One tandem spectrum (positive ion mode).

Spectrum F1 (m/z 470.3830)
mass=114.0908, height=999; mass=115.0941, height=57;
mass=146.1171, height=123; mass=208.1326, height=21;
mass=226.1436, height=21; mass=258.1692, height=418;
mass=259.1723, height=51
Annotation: Best ion formula, uncertain: C27H52NO5+. Retention 10.9 min.

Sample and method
Source given for the study: environmental samples
Instrument: Q Exactive
Setting: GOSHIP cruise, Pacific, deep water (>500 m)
Material: deep seawater dissolved organic matter
Data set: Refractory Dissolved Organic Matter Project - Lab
